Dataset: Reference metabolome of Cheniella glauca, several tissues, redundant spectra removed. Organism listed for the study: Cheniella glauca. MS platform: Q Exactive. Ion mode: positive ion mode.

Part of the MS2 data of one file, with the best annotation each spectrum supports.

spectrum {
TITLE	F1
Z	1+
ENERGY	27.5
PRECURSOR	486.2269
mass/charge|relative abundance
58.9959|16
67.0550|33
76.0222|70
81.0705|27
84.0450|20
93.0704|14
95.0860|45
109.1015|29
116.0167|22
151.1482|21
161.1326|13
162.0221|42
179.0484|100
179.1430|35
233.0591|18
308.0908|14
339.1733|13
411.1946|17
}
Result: Ion C22H36N3O7S+, likely [M+H]+ of C22H35N3O7S; structure open. Likely class: Carboxylic acids and derivatives.
Ranked candidates for C22H35N3O7S [M+H]+: CCCCCCCC=CC=CC(=O)NC(CCC(=O)NC(CS)C(=O)NCC(=O)O)C(=O)O (in silico) (0.11) | CCCCCC=CC=CC(CC=O)SCC(NC(=O)CCC(N)C(=O)O)C(=O)NCC(=O)O (in silico) (0.03) | none of these (0.86)

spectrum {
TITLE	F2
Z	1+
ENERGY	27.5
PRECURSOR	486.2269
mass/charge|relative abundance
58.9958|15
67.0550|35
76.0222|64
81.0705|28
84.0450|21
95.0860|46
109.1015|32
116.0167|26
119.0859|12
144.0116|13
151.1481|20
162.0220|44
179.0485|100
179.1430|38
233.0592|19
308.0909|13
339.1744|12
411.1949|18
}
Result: Ion C22H36N3O7S+, likely [M+H]+ of C22H35N3O7S; structure open. Likely class: Carboxylic acids and derivatives.
Ranked candidates for C22H35N3O7S [M+H]+: CCCCCCCC=CC=CC(=O)NC(CCC(=O)NC(CS)C(=O)NCC(=O)O)C(=O)O (in silico) (0.11) | CCCCCC=CC=CC(CC=O)SCC(NC(=O)CCC(N)C(=O)O)C(=O)NCC(=O)O (in silico) (0.03) | none of these (0.86)

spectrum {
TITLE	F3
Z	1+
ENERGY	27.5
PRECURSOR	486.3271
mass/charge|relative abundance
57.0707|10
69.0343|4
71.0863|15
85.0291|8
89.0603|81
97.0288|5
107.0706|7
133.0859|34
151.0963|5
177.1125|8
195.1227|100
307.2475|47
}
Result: Ion C22H48NO10+, likely [M+NH4]+ of C22H44O10; structure open.
Ranked candidates for C22H44O10 [M+NH4]+: CCCCCCCCOCCOCCOCCOCCOC1OC(CO)C(O)C(O)C1O (in silico) (0.19) | none of these (0.81)

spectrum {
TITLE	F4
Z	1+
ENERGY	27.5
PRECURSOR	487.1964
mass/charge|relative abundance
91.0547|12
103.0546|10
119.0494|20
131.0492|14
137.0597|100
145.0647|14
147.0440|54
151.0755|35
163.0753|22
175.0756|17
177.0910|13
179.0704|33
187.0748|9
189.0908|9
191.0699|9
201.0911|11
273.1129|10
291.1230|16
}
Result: Tentative composition C26H31O9+.

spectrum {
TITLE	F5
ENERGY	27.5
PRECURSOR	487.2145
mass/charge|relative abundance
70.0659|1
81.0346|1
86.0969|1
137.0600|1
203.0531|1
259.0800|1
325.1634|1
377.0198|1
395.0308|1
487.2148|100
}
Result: No annotation.
